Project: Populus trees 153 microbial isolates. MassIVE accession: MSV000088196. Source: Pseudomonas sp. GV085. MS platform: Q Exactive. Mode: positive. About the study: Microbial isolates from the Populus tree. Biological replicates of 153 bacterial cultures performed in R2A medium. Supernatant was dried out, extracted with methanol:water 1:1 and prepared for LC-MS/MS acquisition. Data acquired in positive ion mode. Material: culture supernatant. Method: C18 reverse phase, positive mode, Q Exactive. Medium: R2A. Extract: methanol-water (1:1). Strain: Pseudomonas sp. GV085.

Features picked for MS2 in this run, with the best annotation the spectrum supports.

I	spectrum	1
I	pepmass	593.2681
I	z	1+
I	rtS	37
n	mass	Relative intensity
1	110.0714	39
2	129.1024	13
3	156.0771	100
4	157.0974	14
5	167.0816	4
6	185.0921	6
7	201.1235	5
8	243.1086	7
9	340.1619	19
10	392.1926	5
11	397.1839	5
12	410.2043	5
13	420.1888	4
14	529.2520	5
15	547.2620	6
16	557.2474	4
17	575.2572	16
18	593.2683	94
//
Likely formula C25H36N8O9 ([M+H]+, ion C25H37N8O9+). Class: Polypeptides. Confidence 0.97.
Assigned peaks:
- m/z 110.0714 C5H8N3+
- m/z 156.0771 C6H10N3O2+
- m/z 157.0974 C7H13N2O2+
- m/z 167.0816 C8H11N2O2+
- m/z 185.0921 C8H13N2O3+
- m/z 201.1235 C9H17N2O3+
- m/z 397.1839 C16H25N6O6+
- m/z 410.2043 C18H28N5O6+
- m/z 529.2520 C24H33N8O6+
- m/z 547.2620 C24H35N8O7+
- m/z 557.2474 C25H33N8O7+
- m/z 575.2572 C25H35N8O8+
- m/z 593.2683 C25H37N8O9+ (precursor)

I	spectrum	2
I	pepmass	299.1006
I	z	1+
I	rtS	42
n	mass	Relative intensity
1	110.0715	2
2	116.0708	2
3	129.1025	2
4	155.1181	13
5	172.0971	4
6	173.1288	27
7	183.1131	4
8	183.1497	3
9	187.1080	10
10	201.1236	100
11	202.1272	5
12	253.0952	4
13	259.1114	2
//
Likely formula C9H19N2O7P ([M+H]+, ion C9H20N2O7P+). Class: Carboxylic acids and derivatives. Confidence 0.95.
Assigned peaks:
- m/z 155.1181 C8H15N2O+
- m/z 173.1288 C8H17N2O2+
- m/z 187.1080 C8H15N2O3+
- m/z 201.1236 C9H17N2O3+
- m/z 253.0952 C8H18N2O5P+

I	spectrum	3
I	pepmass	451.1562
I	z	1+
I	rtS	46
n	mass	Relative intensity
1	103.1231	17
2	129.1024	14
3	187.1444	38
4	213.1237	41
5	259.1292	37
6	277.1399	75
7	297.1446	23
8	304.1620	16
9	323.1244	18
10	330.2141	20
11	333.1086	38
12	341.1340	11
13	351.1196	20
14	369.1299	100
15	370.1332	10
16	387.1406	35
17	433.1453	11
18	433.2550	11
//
Likely formula C17H26N2O12 ([M+H]+, ion C17H27N2O12+). Class: Carboxylic acids and derivatives. Confidence 0.99.
Assigned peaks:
- m/z 103.1231 C5H15N2+
- m/z 187.1444 C9H19N2O2+
- m/z 213.1237 C10H17N2O3+
- m/z 259.1292 C11H19N2O5+
- m/z 277.1399 C11H21N2O6+
- m/z 297.1446 C14H21N2O5+
- m/z 323.1244 C15H19N2O6+
- m/z 333.1086 C16H17N2O6+
- m/z 341.1340 C15H21N2O7+
- m/z 351.1196 C16H19N2O7+
- m/z 369.1299 C16H21N2O8+
- m/z 387.1406 C16H23N2O9+
- m/z 433.1453 C17H25N2O11+
Structure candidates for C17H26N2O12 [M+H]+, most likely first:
- O=C(O)CC(O)(CC(=O)NCCCCCNC(=O)CC(O)(CC(=O)O)C(=O)O)C(=O)O (in silico) (13%)
- none of these (87%)

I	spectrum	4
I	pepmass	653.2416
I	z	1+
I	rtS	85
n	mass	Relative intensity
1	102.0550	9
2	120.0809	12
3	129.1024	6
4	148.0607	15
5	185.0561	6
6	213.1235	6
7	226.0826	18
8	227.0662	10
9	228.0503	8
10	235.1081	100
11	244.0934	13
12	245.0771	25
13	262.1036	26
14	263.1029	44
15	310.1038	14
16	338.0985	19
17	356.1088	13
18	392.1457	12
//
Likely formula C27H36N6O13 ([M+H]+, ion C27H37N6O13+). Confidence 0.99.
Assigned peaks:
- m/z 102.0550 C4H8NO2+
- m/z 148.0607 C5H10NO4+
- m/z 185.0561 C7H9N2O4+
- m/z 213.1235 C10H17N2O3+
- m/z 226.0826 C9H12N3O4+
- m/z 227.0662 C9H11N2O5+
- m/z 228.0503 C9H10NO6+
- m/z 235.1081 C12H15N2O3+
- m/z 244.0934 C9H14N3O5+
- m/z 245.0771 C9H13N2O6+
- m/z 262.1036 C9H16N3O6+
- m/z 263.1029 C13H15N2O4+
- m/z 310.1038 C13H16N3O6+
- m/z 338.0985 C14H16N3O7+
- m/z 392.1457 C18H22N3O7+
Structure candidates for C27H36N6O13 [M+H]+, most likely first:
- NC(=O)CC(NC(=O)C(CCC(=O)O)NC(=O)C(Cc1ccccc1)NC(=O)C(N)CC(=O)O)C(=O)NC(CCC(=O)O)C(=O)O (in silico) (16%)
- none of these (84%)

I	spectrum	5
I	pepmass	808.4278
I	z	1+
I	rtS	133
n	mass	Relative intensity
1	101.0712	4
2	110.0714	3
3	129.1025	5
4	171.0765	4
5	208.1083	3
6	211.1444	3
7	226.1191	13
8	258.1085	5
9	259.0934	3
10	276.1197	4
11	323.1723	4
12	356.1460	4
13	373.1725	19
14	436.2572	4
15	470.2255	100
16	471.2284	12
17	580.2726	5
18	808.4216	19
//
Not annotated.

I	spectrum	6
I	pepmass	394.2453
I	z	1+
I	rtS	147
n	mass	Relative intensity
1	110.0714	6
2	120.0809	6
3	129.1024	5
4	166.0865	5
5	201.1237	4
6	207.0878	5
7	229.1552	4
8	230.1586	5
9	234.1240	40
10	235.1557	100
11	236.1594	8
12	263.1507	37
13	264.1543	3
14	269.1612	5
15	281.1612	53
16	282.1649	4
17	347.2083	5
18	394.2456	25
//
Best formula C19H31N5O4 as [M+H]+; not identified further.
Assigned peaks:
- m/z 110.0714 C5H8N3+
- m/z 166.0865 C9H12NO2+
- m/z 207.0878 C9H11N4O2+
- m/z 234.1240 C12H16N3O2+
- m/z 235.1557 C12H19N4O+
- m/z 263.1507 C13H19N4O2+
- m/z 269.1612 C12H21N4O3+
- m/z 281.1612 C13H21N4O3+
- m/z 347.2083 C18H27N4O3+
- m/z 394.2456 C19H32N5O4+ (precursor)

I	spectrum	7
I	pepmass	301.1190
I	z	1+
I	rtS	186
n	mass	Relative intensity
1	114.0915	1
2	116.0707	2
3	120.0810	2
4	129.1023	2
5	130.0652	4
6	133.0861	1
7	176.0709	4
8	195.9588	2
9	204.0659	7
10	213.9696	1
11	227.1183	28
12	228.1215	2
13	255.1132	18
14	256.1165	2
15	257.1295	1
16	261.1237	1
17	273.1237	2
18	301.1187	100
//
Likely formula C16H16N2O4 ([M+H]+, ion C16H17N2O4+). Confidence 0.72.
Assigned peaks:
- m/z 114.0915 C6H12NO+
- m/z 116.0707 C5H10NO2+
- m/z 130.0652 C9H8N+
- m/z 176.0709 C10H10NO2+
- m/z 204.0659 C11H10NO3+
- m/z 227.1183 C14H15N2O+
- m/z 255.1132 C15H15N2O2+
- m/z 257.1295 C15H17N2O2+
- m/z 273.1237 C15H17N2O3+
- m/z 301.1187 C16H17N2O4+ (precursor)

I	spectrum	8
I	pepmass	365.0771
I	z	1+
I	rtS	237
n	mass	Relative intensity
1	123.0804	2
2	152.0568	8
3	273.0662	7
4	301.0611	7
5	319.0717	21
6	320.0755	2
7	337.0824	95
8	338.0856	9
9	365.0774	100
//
Likely formula C19H12N2O6 ([M+H]+, ion C19H13N2O6+). Confidence 0.93.
Assigned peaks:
- m/z 273.0662 C17H9N2O2+
- m/z 319.0717 C18H11N2O4+
- m/z 337.0824 C18H13N2O5+
- m/z 365.0774 C19H13N2O6+ (precursor)

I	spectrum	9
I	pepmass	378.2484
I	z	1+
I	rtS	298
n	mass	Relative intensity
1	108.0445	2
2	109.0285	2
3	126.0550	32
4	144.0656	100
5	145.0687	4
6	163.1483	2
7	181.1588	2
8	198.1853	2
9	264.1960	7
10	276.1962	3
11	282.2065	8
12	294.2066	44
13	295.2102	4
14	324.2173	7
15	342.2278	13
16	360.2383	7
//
Likely formula C18H35NO7 ([M+H]+, ion C18H36NO7+). Confidence 0.98.
Assigned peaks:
- m/z 126.0550 C6H8NO2+
- m/z 144.0656 C6H10NO3+
- m/z 264.1960 C16H26NO2+
- m/z 282.2065 C16H28NO3+
- m/z 294.2066 C17H28NO3+
- m/z 324.2173 C18H30NO4+
- m/z 342.2278 C18H32NO5+
- m/z 360.2383 C18H34NO6+
Structure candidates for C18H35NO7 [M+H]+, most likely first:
- CCCCCCCCCC(O)CC(=O)NC1C(O)OC(CO)C(O)C1O (in silico) (15%)
- CCCCCCCCCC(O)CC(=O)NC(C=O)C(O)C(O)C(O)CO (9%)
- CCCCCCCCCCC(O)C(=O)NC1C(O)OC(CO)C(O)C1O (in silico) (3%)
- none of these (73%)

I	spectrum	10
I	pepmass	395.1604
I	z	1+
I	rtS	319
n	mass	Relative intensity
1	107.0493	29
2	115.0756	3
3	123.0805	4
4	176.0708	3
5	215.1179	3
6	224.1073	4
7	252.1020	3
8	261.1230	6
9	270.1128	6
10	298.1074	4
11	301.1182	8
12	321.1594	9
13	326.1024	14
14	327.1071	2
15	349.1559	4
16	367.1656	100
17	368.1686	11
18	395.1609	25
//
Likely formula C22H22N2O5 ([M+H]+, ion C22H23N2O5+). Confidence 0.96.
Assigned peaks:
- m/z 107.0493 C7H7O+
- m/z 261.1230 C14H17N2O3+
- m/z 270.1128 C16H16NO3+
- m/z 301.1182 C16H17N2O4+
- m/z 321.1594 C20H21N2O2+
- m/z 326.1024 C18H16NO5+
- m/z 349.1559 C21H21N2O3+
- m/z 367.1656 C21H23N2O4+
- m/z 395.1609 C22H23N2O5+ (precursor)
